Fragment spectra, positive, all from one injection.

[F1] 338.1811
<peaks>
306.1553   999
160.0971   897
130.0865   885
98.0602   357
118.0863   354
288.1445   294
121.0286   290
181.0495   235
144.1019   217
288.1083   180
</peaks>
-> The ion is C14H28NO8+. Class: Organooxygen compounds. Confidence 1.00. Retention time: 1.1 min.
Assigned peaks: 98.0602 = C5H8NO+; 118.0863 = C5H12NO2+; 121.0286 = C7H5O2+; 130.0865 = C6H12NO2+; 144.1019 = C7H14NO2+; 160.0971 = C7H14NO3+; 181.0495 = C9H9O4+; 288.1445 = C13H22NO6+; 306.1553 = C13H24NO7+

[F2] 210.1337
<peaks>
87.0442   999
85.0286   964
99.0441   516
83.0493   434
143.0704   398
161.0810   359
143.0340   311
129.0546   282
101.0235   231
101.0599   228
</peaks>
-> C8H20NO5+; most likely C8H16O5 as [M+NH4]+. No structure assigned. Class: Organooxygen compounds. Confidence 0.97. Retention time: 1.2 min.
Assigned peaks: 83.0493 = C5H7O+; 85.0286 = C4H5O2+; 87.0442 = C4H7O2+; 99.0441 = C5H7O2+; 101.0235 = C4H5O3+; 101.0599 = C5H9O2+; 129.0546 = C6H9O3+; 143.0704 = C7H11O3+; 161.0810 = C7H13O4+

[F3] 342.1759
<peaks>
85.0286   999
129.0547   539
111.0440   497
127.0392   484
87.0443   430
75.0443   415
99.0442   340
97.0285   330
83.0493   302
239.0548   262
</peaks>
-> C13H28NO9+; most likely C13H24O9 as [M+NH4]+. No structure assigned. Class: Organooxygen compounds. Confidence 0.91. Retention time: 1.2 min.
Assigned peaks: 75.0443 = C3H7O2+; 83.0493 = C5H7O+; 85.0286 = C4H5O2+; 87.0443 = C4H7O2+; 97.0285 = C5H5O2+; 99.0442 = C5H7O2+; 111.0440 = C6H7O2+; 127.0392 = C6H7O3+; 129.0547 = C6H9O3+

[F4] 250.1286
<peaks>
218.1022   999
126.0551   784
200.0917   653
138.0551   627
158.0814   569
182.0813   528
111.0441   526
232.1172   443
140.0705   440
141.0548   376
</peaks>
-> C10H20NO6+; most likely C10H19NO6 as [M+H]+. No structure assigned. Class: Organooxygen compounds. Confidence 0.91. Retention time: 1.2 min.
Assigned peaks: 111.0441 = C6H7O2+; 126.0551 = C6H8NO2+; 138.0551 = C7H8NO2+; 140.0705 = C7H10NO2+; 141.0548 = C7H9O3+; 158.0814 = C7H12NO3+; 182.0813 = C9H12NO3+; 200.0917 = C9H14NO4+; 218.1022 = C9H16NO5+; 232.1172 = C10H18NO5+

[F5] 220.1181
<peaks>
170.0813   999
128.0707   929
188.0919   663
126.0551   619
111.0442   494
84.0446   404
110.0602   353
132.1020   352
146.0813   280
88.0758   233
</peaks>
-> C9H18NO5+; most likely C9H17NO5 as [M+H]+. No structure assigned. Class: Organooxygen compounds. Confidence 0.98. Retention time: 1.2 min.
Assigned peaks: 84.0446 = C4H6NO+; 88.0758 = C4H10NO+; 110.0602 = C6H8NO+; 111.0442 = C6H7O2+; 126.0551 = C6H8NO2+; 128.0707 = C6H10NO2+; 132.1020 = C6H14NO2+; 146.0813 = C6H12NO3+; 170.0813 = C8H12NO3+; 188.0919 = C8H14NO4+

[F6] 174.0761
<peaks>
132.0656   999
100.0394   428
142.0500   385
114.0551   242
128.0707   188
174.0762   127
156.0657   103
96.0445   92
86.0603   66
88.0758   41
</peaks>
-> C7H12NO4+; most likely C7H11NO4 as [M+H]+. No structure assigned. Confidence 0.91. Retention time: 1.2 min.
Assigned peaks: 86.0603 = C4H8NO+; 88.0758 = C4H10NO+; 96.0445 = C5H6NO+; 100.0394 = C4H6NO2+; 114.0551 = C5H8NO2+; 128.0707 = C6H10NO2+; 132.0656 = C5H10NO3+; 142.0500 = C6H8NO3+; 156.0657 = C7H10NO3+; 174.0762 = precursor

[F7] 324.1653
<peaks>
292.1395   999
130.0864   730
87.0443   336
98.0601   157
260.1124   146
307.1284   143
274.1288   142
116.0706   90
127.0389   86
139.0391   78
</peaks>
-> C13H26NO8+; most likely C13H25NO8 as [M+H]+. No structure assigned. Class: Organooxygen compounds. Confidence 0.97. Retention time: 1.2 min.
Assigned peaks: 87.0443 = C4H7O2+; 98.0601 = C5H8NO+; 116.0706 = C5H10NO2+; 127.0389 = C6H7O3+; 130.0864 = C6H12NO2+; 139.0391 = C7H7O3+; 260.1124 = C11H18NO6+; 274.1288 = C12H20NO6+; 292.1395 = C12H22NO7+

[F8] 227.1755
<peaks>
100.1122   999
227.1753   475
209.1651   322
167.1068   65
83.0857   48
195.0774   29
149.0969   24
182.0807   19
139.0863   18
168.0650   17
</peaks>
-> The ion is C12H23N2O2+. Confidence 1.00. Retention time: 1.2 min.
Assigned peaks: 83.0857 = C6H11+; 100.1122 = C6H14N+; 167.1068 = C10H15O2+; 209.1651 = C12H21N2O+; 227.1753 = precursor

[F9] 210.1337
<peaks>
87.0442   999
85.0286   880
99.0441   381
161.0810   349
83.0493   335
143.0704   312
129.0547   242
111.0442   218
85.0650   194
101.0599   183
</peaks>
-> C8H20NO5+; most likely C8H16O5 as [M+NH4]+. No structure assigned. Class: Organooxygen compounds. Confidence 0.98. Retention time: 1.3 min.
Assigned peaks: 83.0493 = C5H7O+; 85.0286 = C4H5O2+; 85.0650 = C5H9O+; 87.0442 = C4H7O2+; 99.0441 = C5H7O2+; 101.0599 = C5H9O2+; 111.0442 = C6H7O2+; 129.0547 = C6H9O3+; 143.0704 = C7H11O3+; 161.0810 = C7H13O4+

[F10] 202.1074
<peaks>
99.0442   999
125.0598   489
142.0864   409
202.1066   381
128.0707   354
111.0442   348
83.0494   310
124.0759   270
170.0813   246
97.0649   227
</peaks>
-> The ion is C9H16NO4+. Confidence 1.00. Retention time: 1.3 min.
Assigned peaks: 83.0494 = C5H7O+; 97.0649 = C6H9O+; 99.0442 = C5H7O2+; 111.0442 = C6H7O2+; 124.0759 = C7H10NO+; 125.0598 = C7H9O2+; 128.0707 = C6H10NO2+; 142.0864 = C7H12NO2+; 170.0813 = C8H12NO3+; 202.1066 = precursor

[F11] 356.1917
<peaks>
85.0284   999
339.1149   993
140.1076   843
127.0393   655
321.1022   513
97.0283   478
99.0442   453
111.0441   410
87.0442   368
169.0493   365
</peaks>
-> The ion is C14H30NO9+. This ion alone may not settle the call. Confidence 0.93. Retention time: 1.3 min.
Assigned peaks: 85.0284 = C4H5O2+; 87.0442 = C4H7O2+; 97.0283 = C5H5O2+; 99.0442 = C5H7O2+; 111.0441 = C6H7O2+; 127.0393 = C6H7O3+; 140.1076 = C8H14NO+; 169.0493 = C8H9O4+

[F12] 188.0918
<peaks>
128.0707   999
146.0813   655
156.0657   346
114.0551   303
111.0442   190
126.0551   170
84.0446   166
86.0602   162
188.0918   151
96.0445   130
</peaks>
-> The ion is C8H14NO4+. Class: Organooxygen compounds. May be an in-source fragment. Confidence 1.00. Retention time: 1.3 min.
Assigned peaks: 84.0446 = C4H6NO+; 86.0602 = C4H8NO+; 96.0445 = C5H6NO+; 111.0442 = C6H7O2+; 114.0551 = C5H8NO2+; 126.0551 = C6H8NO2+; 128.0707 = C6H10NO2+; 146.0813 = C6H12NO3+; 156.0657 = C7H10NO3+; 188.0918 = precursor

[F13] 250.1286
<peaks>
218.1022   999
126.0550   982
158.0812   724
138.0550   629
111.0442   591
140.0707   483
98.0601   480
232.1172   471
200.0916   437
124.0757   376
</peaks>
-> C10H20NO6+; most likely C10H19NO6 as [M+H]+. No structure assigned. Class: Organooxygen compounds. Confidence 0.96. Retention time: 1.3 min.
Assigned peaks: 98.0601 = C5H8NO+; 111.0442 = C6H7O2+; 124.0757 = C7H10NO+; 126.0550 = C6H8NO2+; 138.0550 = C7H8NO2+; 140.0707 = C7H10NO2+; 158.0812 = C7H12NO3+; 200.0916 = C9H14NO4+; 218.1022 = C9H16NO5+; 232.1172 = C10H18NO5+

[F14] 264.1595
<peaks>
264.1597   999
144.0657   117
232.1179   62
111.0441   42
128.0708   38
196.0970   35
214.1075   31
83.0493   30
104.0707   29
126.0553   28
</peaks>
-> The ion is C15H22NO3+. Confidence 0.95. Retention time: 1.3 min.
Assigned peaks: 83.0493 = C5H7O+; 104.0707 = C4H10NO2+; 111.0441 = C6H7O2+; 126.0553 = C6H8NO2+; 128.0708 = C6H10NO2+; 144.0657 = C6H10NO3+; 196.0970 = C10H14NO3+; 264.1597 = precursor

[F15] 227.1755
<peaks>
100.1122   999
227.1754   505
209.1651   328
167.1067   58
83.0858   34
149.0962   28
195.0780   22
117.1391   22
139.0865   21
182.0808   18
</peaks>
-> The ion is C12H23N2O2+. Confidence 1.00. Retention time: 1.3 min.
Assigned peaks: 100.1122 = C6H14N+; 167.1067 = C10H15O2+; 209.1651 = C12H21N2O+; 227.1754 = precursor

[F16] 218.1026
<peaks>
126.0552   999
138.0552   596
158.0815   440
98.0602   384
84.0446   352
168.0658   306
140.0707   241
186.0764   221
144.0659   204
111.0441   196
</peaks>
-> The ion is C9H16NO5+. May be an in-source fragment. Confidence 1.00. Retention time: 1.3 min.
Assigned peaks: 84.0446 = C4H6NO+; 98.0602 = C5H8NO+; 111.0441 = C6H7O2+; 126.0552 = C6H8NO2+; 138.0552 = C7H8NO2+; 140.0707 = C7H10NO2+; 144.0659 = C6H10NO3+; 158.0815 = C7H12NO3+; 168.0658 = C8H10NO3+; 186.0764 = C8H12NO4+

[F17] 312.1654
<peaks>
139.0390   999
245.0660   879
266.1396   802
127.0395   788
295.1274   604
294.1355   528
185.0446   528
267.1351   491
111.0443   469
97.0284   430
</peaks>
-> The ion is C12H26NO8+. This ion alone may not settle the call. Confidence 0.95. Retention time: 1.4 min.
Assigned peaks: 97.0284 = C5H5O2+; 111.0443 = C6H7O2+; 127.0395 = C6H7O3+; 139.0390 = C7H7O3+

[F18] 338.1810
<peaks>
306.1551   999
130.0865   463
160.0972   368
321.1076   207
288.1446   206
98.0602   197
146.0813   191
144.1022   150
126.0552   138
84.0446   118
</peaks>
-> C14H28NO8+; most likely C14H27NO8 as [M+H]+. No structure assigned. Class: Organooxygen compounds. Confidence 0.94. Retention time: 1.4 min.
Assigned peaks: 84.0446 = C4H6NO+; 98.0602 = C5H8NO+; 126.0552 = C6H8NO2+; 130.0865 = C6H12NO2+; 144.1022 = C7H14NO2+; 146.0813 = C6H12NO3+; 160.0972 = C7H14NO3+; 288.1446 = C13H22NO6+; 306.1551 = C13H24NO7+

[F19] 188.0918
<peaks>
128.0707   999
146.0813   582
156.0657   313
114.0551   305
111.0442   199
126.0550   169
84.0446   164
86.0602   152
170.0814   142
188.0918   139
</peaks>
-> The ion is C8H14NO4+. Class: Organooxygen compounds. May be an in-source fragment. Confidence 1.00. Retention time: 1.4 min.
Assigned peaks: 84.0446 = C4H6NO+; 86.0602 = C4H8NO+; 111.0442 = C6H7O2+; 114.0551 = C5H8NO2+; 126.0550 = C6H8NO2+; 128.0707 = C6H10NO2+; 146.0813 = C6H12NO3+; 156.0657 = C7H10NO3+; 170.0814 = C8H12NO3+; 188.0918 = precursor

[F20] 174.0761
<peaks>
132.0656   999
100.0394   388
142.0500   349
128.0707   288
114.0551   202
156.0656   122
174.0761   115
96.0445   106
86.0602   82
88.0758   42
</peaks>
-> C7H12NO4+; most likely C7H11NO4 as [M+H]+. No structure assigned. Confidence 0.91. Retention time: 1.4 min.
Assigned peaks: 86.0602 = C4H8NO+; 88.0758 = C4H10NO+; 96.0445 = C5H6NO+; 100.0394 = C4H6NO2+; 114.0551 = C5H8NO2+; 128.0707 = C6H10NO2+; 132.0656 = C5H10NO3+; 142.0500 = C6H8NO3+; 156.0656 = C7H10NO3+; 174.0761 = precursor

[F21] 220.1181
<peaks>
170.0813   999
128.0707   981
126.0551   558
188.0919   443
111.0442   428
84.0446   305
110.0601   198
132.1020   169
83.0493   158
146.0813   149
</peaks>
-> C9H18NO5+; most likely C9H17NO5 as [M+H]+. No structure assigned. Class: Organooxygen compounds. Confidence 0.98. Retention time: 1.4 min.
Assigned peaks: 83.0493 = C5H7O+; 84.0446 = C4H6NO+; 110.0601 = C6H8NO+; 111.0442 = C6H7O2+; 126.0551 = C6H8NO2+; 128.0707 = C6H10NO2+; 132.1020 = C6H14NO2+; 146.0813 = C6H12NO3+; 170.0813 = C8H12NO3+; 188.0919 = C8H14NO4+

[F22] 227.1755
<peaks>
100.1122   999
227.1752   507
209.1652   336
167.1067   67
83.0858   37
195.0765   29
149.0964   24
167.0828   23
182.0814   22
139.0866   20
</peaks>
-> The ion is C12H23N2O2+. Confidence 1.00. Retention time: 1.4 min.
Assigned peaks: 100.1122 = C6H14N+; 167.1067 = C10H15O2+; 209.1652 = C12H21N2O+; 227.1752 = precursor

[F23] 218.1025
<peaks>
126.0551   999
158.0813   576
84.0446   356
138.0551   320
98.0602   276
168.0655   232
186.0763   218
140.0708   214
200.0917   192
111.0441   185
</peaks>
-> The ion is C9H16NO5+. Confidence 1.00. Retention time: 1.5 min.
Assigned peaks: 84.0446 = C4H6NO+; 98.0602 = C5H8NO+; 111.0441 = C6H7O2+; 126.0551 = C6H8NO2+; 138.0551 = C7H8NO2+; 140.0708 = C7H10NO2+; 158.0813 = C7H12NO3+; 168.0655 = C8H10NO3+; 186.0763 = C8H12NO4+; 200.0917 = C9H14NO4+

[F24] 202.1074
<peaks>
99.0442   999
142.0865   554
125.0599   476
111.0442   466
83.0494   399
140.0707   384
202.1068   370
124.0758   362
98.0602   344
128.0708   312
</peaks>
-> The ion is C9H16NO4+. May be an in-source fragment. Confidence 1.00. Retention time: 1.5 min.
Assigned peaks: 83.0494 = C5H7O+; 98.0602 = C5H8NO+; 99.0442 = C5H7O2+; 111.0442 = C6H7O2+; 124.0758 = C7H10NO+; 125.0599 = C7H9O2+; 128.0708 = C6H10NO2+; 140.0707 = C7H10NO2+; 142.0865 = C7H12NO2+; 202.1068 = precursor

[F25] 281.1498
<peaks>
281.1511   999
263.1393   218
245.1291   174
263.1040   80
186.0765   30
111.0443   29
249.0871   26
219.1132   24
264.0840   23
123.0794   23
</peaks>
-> The ion is C14H21N2O4+. Confidence 0.95. Retention time: 1.5 min.
Assigned peaks: 111.0443 = C6H7O2+; 186.0765 = C8H12NO4+; 219.1132 = C12H15N2O2+; 245.1291 = C14H17N2O2+; 263.1393 = C14H19N2O3+; 281.1511 = precursor

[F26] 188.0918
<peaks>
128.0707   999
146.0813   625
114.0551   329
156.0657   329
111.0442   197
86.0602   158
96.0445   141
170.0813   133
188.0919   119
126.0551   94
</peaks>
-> The ion is C8H14NO4+. Class: Organooxygen compounds. Confidence 1.00. Retention time: 1.5 min.
Assigned peaks: 86.0602 = C4H8NO+; 96.0445 = C5H6NO+; 111.0442 = C6H7O2+; 114.0551 = C5H8NO2+; 126.0551 = C6H8NO2+; 128.0707 = C6H10NO2+; 146.0813 = C6H12NO3+; 156.0657 = C7H10NO3+; 170.0813 = C8H12NO3+; 188.0919 = precursor

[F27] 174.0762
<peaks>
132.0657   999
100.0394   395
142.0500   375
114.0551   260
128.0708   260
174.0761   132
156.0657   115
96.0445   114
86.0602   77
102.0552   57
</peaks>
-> C7H12NO4+; most likely C7H11NO4 as [M+H]+. No structure assigned. Confidence 0.90. Retention time: 1.5 min.
Assigned peaks: 86.0602 = C4H8NO+; 96.0445 = C5H6NO+; 100.0394 = C4H6NO2+; 102.0552 = C4H8NO2+; 114.0551 = C5H8NO2+; 128.0708 = C6H10NO2+; 132.0657 = C5H10NO3+; 142.0500 = C6H8NO3+; 156.0657 = C7H10NO3+; 174.0761 = precursor

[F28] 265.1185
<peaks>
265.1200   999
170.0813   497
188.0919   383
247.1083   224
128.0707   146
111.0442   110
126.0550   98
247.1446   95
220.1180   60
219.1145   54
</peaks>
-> The ion is C13H17N2O4+. Confidence 0.99. Retention time: 1.5 min.
Assigned peaks: 111.0442 = C6H7O2+; 126.0550 = C6H8NO2+; 128.0707 = C6H10NO2+; 170.0813 = C8H12NO3+; 188.0919 = C8H14NO4+; 247.1083 = C13H15N2O3+; 265.1200 = precursor

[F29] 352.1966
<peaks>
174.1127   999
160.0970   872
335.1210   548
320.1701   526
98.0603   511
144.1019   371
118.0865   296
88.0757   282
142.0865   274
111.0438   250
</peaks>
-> C15H30NO8+; most likely C15H29NO8 as [M+H]+. No structure assigned. Class: Organooxygen compounds. Confidence 0.93. Retention time: 1.5 min.
Assigned peaks: 88.0757 = C4H10NO+; 98.0603 = C5H8NO+; 111.0438 = C6H7O2+; 118.0865 = C5H12NO2+; 142.0865 = C7H12NO2+; 144.1019 = C7H14NO2+; 160.0970 = C7H14NO3+; 174.1127 = C8H16NO3+; 320.1701 = C14H26NO7+

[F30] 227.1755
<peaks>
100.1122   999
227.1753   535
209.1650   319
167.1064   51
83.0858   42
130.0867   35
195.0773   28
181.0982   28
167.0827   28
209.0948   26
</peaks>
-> The ion is C12H23N2O2+. Confidence 1.00. Retention time: 1.5 min.
Assigned peaks: 83.0858 = C6H11+; 100.1122 = C6H14N+; 167.1064 = C10H15O2+; 209.1650 = C12H21N2O+; 227.1753 = precursor

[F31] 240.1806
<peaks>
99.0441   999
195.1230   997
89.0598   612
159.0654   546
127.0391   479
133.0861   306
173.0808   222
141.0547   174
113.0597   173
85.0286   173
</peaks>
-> C10H26NO5+; most likely C10H22O5 as [M+NH4]+. No structure assigned. Confidence 0.91. Retention time: 1.6 min.
Assigned peaks: 85.0286 = C4H5O2+; 89.0598 = C4H9O2+; 99.0441 = C5H7O2+; 113.0597 = C6H9O2+; 195.1230 = C8H19O5+

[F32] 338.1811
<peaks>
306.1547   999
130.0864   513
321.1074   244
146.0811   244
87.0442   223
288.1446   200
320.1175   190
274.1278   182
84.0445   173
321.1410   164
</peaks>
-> C14H28NO8+; most likely C14H27NO8 as [M+H]+. No structure assigned. Class: Organooxygen compounds. Confidence 0.93. Retention time: 1.6 min.
Assigned peaks: 84.0445 = C4H6NO+; 87.0442 = C4H7O2+; 130.0864 = C6H12NO2+; 146.0811 = C6H12NO3+; 274.1278 = C12H20NO6+; 288.1446 = C13H22NO6+; 306.1547 = C13H24NO7+

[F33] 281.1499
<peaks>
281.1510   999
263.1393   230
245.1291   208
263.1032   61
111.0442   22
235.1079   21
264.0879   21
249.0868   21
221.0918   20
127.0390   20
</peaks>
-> The ion is C14H21N2O4+. Confidence 0.95. Retention time: 1.6 min.
Assigned peaks: 111.0442 = C6H7O2+; 127.0390 = C6H7O3+; 221.0918 = C11H13N2O3+; 235.1079 = C12H15N2O3+; 245.1291 = C14H17N2O2+; 263.1393 = C14H19N2O3+; 281.1510 = precursor

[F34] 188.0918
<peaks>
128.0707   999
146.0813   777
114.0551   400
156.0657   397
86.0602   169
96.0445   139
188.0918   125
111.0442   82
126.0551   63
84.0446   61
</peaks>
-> The ion is C8H14NO4+. Class: Organooxygen compounds. Confidence 1.00. Retention time: 1.6 min.
Assigned peaks: 84.0446 = C4H6NO+; 86.0602 = C4H8NO+; 96.0445 = C5H6NO+; 111.0442 = C6H7O2+; 114.0551 = C5H8NO2+; 126.0551 = C6H8NO2+; 128.0707 = C6H10NO2+; 146.0813 = C6H12NO3+; 156.0657 = C7H10NO3+; 188.0918 = precursor

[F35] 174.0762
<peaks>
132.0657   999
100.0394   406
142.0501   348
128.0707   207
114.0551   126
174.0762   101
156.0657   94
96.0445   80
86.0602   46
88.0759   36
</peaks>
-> C7H12NO4+; most likely C7H11NO4 as [M+H]+. No structure assigned. Confidence 0.90. Retention time: 1.6 min.
Assigned peaks: 86.0602 = C4H8NO+; 96.0445 = C5H6NO+; 100.0394 = C4H6NO2+; 114.0551 = C5H8NO2+; 128.0707 = C6H10NO2+; 132.0657 = C5H10NO3+; 142.0501 = C6H8NO3+; 156.0657 = C7H10NO3+; 174.0762 = precursor

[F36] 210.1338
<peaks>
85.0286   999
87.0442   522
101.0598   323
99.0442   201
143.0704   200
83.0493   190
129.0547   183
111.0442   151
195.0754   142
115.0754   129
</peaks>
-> C8H20NO5+; most likely C8H16O5 as [M+NH4]+. No structure assigned. Class: Organooxygen compounds. Confidence 0.99. Retention time: 1.6 min.
Assigned peaks: 83.0493 = C5H7O+; 85.0286 = C4H5O2+; 87.0442 = C4H7O2+; 99.0442 = C5H7O2+; 101.0598 = C5H9O2+; 111.0442 = C6H7O2+; 115.0754 = C6H11O2+; 129.0547 = C6H9O3+; 143.0704 = C7H11O3+

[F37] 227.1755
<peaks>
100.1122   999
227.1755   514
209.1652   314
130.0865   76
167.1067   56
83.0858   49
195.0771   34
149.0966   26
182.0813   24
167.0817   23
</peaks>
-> The ion is C12H23N2O2+. Confidence 1.00. Retention time: 1.6 min.
Assigned peaks: 83.0858 = C6H11+; 100.1122 = C6H14N+; 130.0865 = C6H12NO2+; 167.1067 = C10H15O2+; 209.1652 = C12H21N2O+; 227.1755 = precursor

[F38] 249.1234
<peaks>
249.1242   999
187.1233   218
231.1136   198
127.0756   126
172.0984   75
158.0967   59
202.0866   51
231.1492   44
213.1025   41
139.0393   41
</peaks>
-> C13H17N2O3+; most likely C13H16N2O3 as [M+H]+. No structure assigned. Confidence 0.82. Retention time: 1.6 min.
Assigned peaks: 127.0756 = C7H11O2+; 139.0393 = C7H7O3+; 158.0967 = C11H12N+; 187.1233 = C12H15N2+; 202.0866 = C12H12NO2+; 213.1025 = C13H13N2O+; 231.1136 = C13H15N2O2+; 249.1242 = precursor

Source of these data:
Source given for the study: Ocean Environmental Samples
Instrument: Q Exactive
Method: Q Exactive
Project: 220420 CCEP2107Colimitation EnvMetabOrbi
Tags: Ocean
